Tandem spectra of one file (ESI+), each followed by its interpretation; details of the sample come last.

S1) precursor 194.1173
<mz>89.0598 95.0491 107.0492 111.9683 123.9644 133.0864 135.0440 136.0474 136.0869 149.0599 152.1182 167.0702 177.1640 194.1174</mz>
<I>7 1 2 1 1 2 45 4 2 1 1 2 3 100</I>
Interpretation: Composition C11H16NO2+; not identified further. Confidence 1.00. It comes off at 569 s.
Candidates for C11H16NO2 [M]+, with the chance of each: (4-carboxyphenyl)methyl-trimethylazanium, C[N+](C)(C)Cc1ccc(C(=O)O)cc1: 0.09 | C[N+](C)(C)CC(=O)c1ccc(O)cc1 (in silico): 0.05 | other: 0.86
Assigned peaks: 194.1174 = C11H16NO2+ precursor | 135.0440 = C8H7O2+ loss of C3H9N | 107.0492 = C7H7O+ loss of C4H9NO

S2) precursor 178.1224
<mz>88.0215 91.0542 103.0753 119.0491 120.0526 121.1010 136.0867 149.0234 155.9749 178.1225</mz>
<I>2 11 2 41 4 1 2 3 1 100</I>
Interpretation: Composition C11H16NO+; not identified further. Confidence 1.00. It comes off at 569 s.
Candidates for C11H16NO [M]+, with the chance of each: trimethyl(phenacyl)azanium, C[N+](C)(C)CC(=O)c1ccccc1: 0.30 | other: 0.70
Assigned peaks: 178.1225 = C11H16NO+ precursor | 119.0491 = C8H7O+ loss of C3H9N | 91.0542 = C7H7+ loss of C4H9NO

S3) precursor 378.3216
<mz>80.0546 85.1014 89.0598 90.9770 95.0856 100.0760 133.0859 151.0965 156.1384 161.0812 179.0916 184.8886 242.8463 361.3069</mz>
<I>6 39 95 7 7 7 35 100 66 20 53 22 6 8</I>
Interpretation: Composition C20H44NO5+; not identified further. Confidence 0.99. It comes off at 571 s.
Assigned peaks: 179.0916 = C7H15O5+ | 161.0812 = C7H13O4+ | 156.1384 = C9H18NO+ | 151.0965 = C6H15O4+ | 95.0856 = C7H11+ | 85.1014 = C6H13+

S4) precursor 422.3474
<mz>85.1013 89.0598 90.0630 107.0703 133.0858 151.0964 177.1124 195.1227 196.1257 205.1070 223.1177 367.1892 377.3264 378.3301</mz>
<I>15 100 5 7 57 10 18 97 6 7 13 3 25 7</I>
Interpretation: Ion C22H48NO6+, likely [M+NH4]+ of C22H44O6; structure open. Class: Carboxylic acids and derivatives. Confidence 0.94. It comes off at 573 s.
Candidates for C22H44O6 [M+NH4]+, with the chance of each: CCCCCCCCCCCCCOCCOCCOCCOCCOC=O (in silico): 0.12 | other: 0.88
Assigned peaks: 377.3264 = C21H45O5+ loss of CH3NO | 223.1177 = C9H19O6+ | 205.1070 = C9H17O5+ | 195.1227 = C8H19O5+ | 151.0964 = C6H15O4+ | 107.0703 = C4H11O3+ | 85.1013 = C6H13+

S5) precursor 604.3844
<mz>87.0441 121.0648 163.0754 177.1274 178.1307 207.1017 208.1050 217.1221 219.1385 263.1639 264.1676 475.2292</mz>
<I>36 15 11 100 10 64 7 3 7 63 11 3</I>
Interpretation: [M+NH4]+ of C34H50O8: Cc1cc(CCC(=O)OCCOCCOCCOC(=O)CCc2cc(C)c(O)c(C(C)(C)C)c2)cc(C(C)(C)C)c1O, or an isomer much like it. Class: Benzene and substituted derivatives. Confidence 0.94. It comes off at 574 s.
Candidates for C34H50O8 [M+NH4]+, with the chance of each: Cc1cc(CCC(=O)OCCOCCOCCOC(=O)CCc2cc(C)c(O)c(C(C)(C)C)c2)cc(C(C)(C)C)c1O: 0.43 | other: 0.57
Assigned peaks: 263.1639 = C16H23O3+ | 219.1385 = C14H19O2+ | 207.1017 = C12H15O3+ | 177.1274 = C12H17O+ | 163.0754 = C10H11O2+ | 121.0648 = C8H9O+ | 87.0441 = C4H7O2+

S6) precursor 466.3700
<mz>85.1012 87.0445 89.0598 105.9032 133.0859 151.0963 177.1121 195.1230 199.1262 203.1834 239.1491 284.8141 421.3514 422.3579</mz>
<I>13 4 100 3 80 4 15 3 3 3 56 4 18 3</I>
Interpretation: Ion C24H52NO7+, likely [M+NH4]+ of C24H48O7; structure open. Class: Carboxylic acids and derivatives. Confidence 0.96. It comes off at 575 s.
Assigned peaks: 421.3514 = C23H49O6+ loss of CH3NO | 239.1491 = C10H23O6+ | 85.1012 = C6H13+

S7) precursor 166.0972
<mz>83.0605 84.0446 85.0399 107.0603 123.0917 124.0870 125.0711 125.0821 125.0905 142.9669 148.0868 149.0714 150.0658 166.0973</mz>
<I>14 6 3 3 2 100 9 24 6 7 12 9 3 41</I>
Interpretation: Ion C8H12N3O+, likely [M+H]+ of C8H11N3O; structure open. Confidence 0.88. It comes off at 575 s.
Candidates for C8H11N3O [M+H]+, with the chance of each: N-(2,5-dimethylpyrimidin-4-yl)acetamide, CC(=O)Nc1nc(C)ncc1C (in silico): 0.09 | CC(=O)Nc1cnc(C)nc1C (in silico): 0.04 | CC(=O)Nc1nc(C)cnc1C (in silico): 0.04 | other: 0.83
Assigned peaks: 166.0973 = C8H12N3O+ precursor | 149.0714 = C8H9N2O+ loss of NH3 | 148.0868 = C8H10N3+ loss of H2O | 125.0711 = C6H9N2O+ loss of C2H3N | 124.0870 = C6H10N3+ loss of C2H2O | 84.0446 = C4H6NO+ loss of C4H6N2 | 83.0605 = C4H7N2+ loss of C4H5NO

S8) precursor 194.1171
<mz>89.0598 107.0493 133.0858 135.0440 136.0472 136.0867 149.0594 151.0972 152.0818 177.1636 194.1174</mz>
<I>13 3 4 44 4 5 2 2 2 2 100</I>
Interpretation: Composition C11H16NO2+; not identified further. Confidence 1.00. It comes off at 575 s.
Candidates for C11H16NO2 [M]+, with the chance of each: (4-carboxyphenyl)methyl-trimethylazanium, C[N+](C)(C)Cc1ccc(C(=O)O)cc1: 0.23 | other: 0.77
Assigned peaks: 194.1174 = C11H16NO2+ precursor | 149.0594 = C9H9O2+ loss of C2H7N | 135.0440 = C8H7O2+ loss of C3H9N | 107.0493 = C7H7O+ loss of C4H9NO

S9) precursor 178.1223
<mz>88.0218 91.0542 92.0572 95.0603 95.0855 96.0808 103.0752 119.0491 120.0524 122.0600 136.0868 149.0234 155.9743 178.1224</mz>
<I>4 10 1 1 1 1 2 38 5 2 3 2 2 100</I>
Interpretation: Composition C11H16NO+; not identified further. Confidence 0.96. It comes off at 575 s.
Assigned peaks: 178.1224 = C11H16NO+ precursor | 122.0600 = C7H8NO+ loss of C4H8 | 119.0491 = C8H7O+ loss of C3H9N | 91.0542 = C7H7+ loss of C4H9NO

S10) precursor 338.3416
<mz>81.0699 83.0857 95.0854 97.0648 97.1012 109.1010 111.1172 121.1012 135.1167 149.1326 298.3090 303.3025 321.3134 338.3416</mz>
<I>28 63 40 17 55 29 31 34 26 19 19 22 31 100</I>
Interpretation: Composition C22H44NO+; not identified further. Class: Fatty Acyls. Confidence 1.00. It comes off at 579 s.
Assigned peaks: 338.3416 = C22H44NO+ precursor | 321.3134 = C22H41O+ loss of NH3 | 303.3025 = C22H39+ loss of H2O + NH3 | 298.3090 = C19H40NO+ loss of C3H4 | 149.1326 = C11H17+ | 135.1167 = C10H15+ | 121.1012 = C9H13+ | 111.1172 = C8H15+ | 109.1010 = C8H13+ | 97.1012 = C7H13+ | 97.0648 = C6H9O+ | 95.0854 = C7H11+ | 83.0857 = C6H11+ | 81.0699 = C6H9+

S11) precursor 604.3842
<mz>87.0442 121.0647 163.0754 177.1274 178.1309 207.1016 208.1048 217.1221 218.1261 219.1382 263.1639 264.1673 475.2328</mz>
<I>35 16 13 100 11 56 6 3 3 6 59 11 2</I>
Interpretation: [M+NH4]+ of C34H50O8: Cc1cc(CCC(=O)OCCOCCOCCOC(=O)CCc2cc(C)c(O)c(C(C)(C)C)c2)cc(C(C)(C)C)c1O, or an isomer much like it. Class: Benzene and substituted derivatives. Confidence 0.94. It comes off at 580 s.
Candidates for C34H50O8 [M+NH4]+, with the chance of each: Cc1cc(CCC(=O)OCCOCCOCCOC(=O)CCc2cc(C)c(O)c(C(C)(C)C)c2)cc(C(C)(C)C)c1O: 0.43 | other: 0.57
Assigned peaks: 263.1639 = C16H23O3+ | 219.1382 = C14H19O2+ | 207.1016 = C12H15O3+ | 177.1274 = C12H17O+ | 163.0754 = C10H11O2+ | 121.0647 = C8H9O+ | 87.0442 = C4H7O2+

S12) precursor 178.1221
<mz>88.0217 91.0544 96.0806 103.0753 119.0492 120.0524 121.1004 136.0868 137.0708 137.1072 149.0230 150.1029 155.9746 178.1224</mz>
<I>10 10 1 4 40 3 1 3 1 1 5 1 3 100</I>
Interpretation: Composition C11H16NO+; not identified further. Confidence 1.00. It comes off at 582 s.
Candidates for C11H16NO [M]+, with the chance of each: trimethyl(phenacyl)azanium, C[N+](C)(C)CC(=O)c1ccccc1: 0.30 | other: 0.70
Assigned peaks: 178.1224 = C11H16NO+ precursor | 119.0492 = C8H7O+ loss of C3H9N | 91.0544 = C7H7+ loss of C4H9NO

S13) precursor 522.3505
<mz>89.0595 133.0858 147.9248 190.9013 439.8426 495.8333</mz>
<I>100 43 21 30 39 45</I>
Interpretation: Unknown. It comes off at 583 s.

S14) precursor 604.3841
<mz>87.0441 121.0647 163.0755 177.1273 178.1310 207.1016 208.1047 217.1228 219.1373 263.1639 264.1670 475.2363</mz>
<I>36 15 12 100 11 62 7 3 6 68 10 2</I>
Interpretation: [M+NH4]+ of C34H50O8: Cc1cc(CCC(=O)OCCOCCOCCOC(=O)CCc2cc(C)c(O)c(C(C)(C)C)c2)cc(C(C)(C)C)c1O, or an isomer much like it. Class: Benzene and substituted derivatives. Confidence 0.94. It comes off at 585 s.
Candidates for C34H50O8 [M+NH4]+, with the chance of each: Cc1cc(CCC(=O)OCCOCCOCCOC(=O)CCc2cc(C)c(O)c(C(C)(C)C)c2)cc(C(C)(C)C)c1O: 0.43 | other: 0.57
Assigned peaks: 263.1639 = C16H23O3+ | 219.1373 = C14H19O2+ | 207.1016 = C12H15O3+ | 177.1273 = C12H17O+ | 163.0755 = C10H11O2+ | 121.0647 = C8H9O+ | 87.0441 = C4H7O2+

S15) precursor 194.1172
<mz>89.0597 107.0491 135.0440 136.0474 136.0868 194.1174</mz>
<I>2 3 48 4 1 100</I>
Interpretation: Composition C11H16NO2+; not identified further. Confidence 0.99. It comes off at 587 s.
Assigned peaks: 194.1174 = C11H16NO2+ precursor | 135.0440 = C8H7O2+ loss of C3H9N | 107.0491 = C7H7O+ loss of C4H9NO

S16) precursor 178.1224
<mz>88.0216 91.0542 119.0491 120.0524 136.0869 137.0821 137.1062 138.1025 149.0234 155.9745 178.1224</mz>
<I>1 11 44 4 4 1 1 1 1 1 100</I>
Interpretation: Composition C11H16NO+; not identified further. Confidence 0.96. It comes off at 587 s.
Assigned peaks: 178.1224 = C11H16NO+ precursor | 119.0491 = C8H7O+ loss of C3H9N | 91.0542 = C7H7+ loss of C4H9NO

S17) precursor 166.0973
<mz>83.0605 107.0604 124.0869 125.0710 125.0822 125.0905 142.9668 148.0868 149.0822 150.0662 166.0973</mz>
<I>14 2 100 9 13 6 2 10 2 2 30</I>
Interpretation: Composition C8H12N3O+; not identified further. Confidence 0.99. It comes off at 587 s.
Assigned peaks: 166.0973 = C8H12N3O+ precursor | 148.0868 = C8H10N3+ loss of H2O | 125.0710 = C6H9N2O+ loss of C2H3N | 124.0869 = C6H10N3+ loss of C2H2O | 83.0605 = C4H7N2+ loss of C4H5NO

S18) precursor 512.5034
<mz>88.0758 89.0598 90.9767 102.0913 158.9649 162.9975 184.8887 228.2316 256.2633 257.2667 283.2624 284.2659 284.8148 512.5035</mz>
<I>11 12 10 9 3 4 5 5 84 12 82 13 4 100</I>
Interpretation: Composition C32H66NO3+; not identified further. Confidence 0.94. It comes off at 588 s.
Assigned peaks: 512.5035 = C32H66NO3+ precursor | 283.2624 = C18H35O2+ | 256.2633 = C16H34NO+ | 228.2316 = C14H30NO+ | 102.0913 = C5H12NO+ | 88.0758 = C4H10NO+

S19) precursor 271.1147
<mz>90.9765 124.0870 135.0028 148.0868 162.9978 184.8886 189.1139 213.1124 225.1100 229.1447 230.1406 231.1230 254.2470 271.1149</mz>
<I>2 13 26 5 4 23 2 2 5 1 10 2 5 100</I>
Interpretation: No annotation. It comes off at 588 s.

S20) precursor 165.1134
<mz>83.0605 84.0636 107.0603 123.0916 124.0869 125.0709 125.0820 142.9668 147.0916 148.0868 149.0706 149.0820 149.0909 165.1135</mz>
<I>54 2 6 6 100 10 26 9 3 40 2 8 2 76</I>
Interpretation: Composition C8H13N4+; not identified further. Confidence 1.00. It comes off at 588 s.
Assigned peaks: 165.1135 = C8H13N4+ precursor | 149.0820 = C7H9N4+ loss of CH4 | 148.0868 = C8H10N3+ loss of NH3 | 125.0820 = C5H9N4+ loss of C3H4 | 124.0869 = C6H10N3+ loss of C2H3N | 123.0916 = C7H11N2+ loss of CH2N2 | 107.0603 = C6H7N2+ loss of C2H6N2 | 83.0605 = C4H7N2+ loss of C4H6N2

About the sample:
MS platform: Q Exactive
Run type: blank
Data set: ONR RatStudy
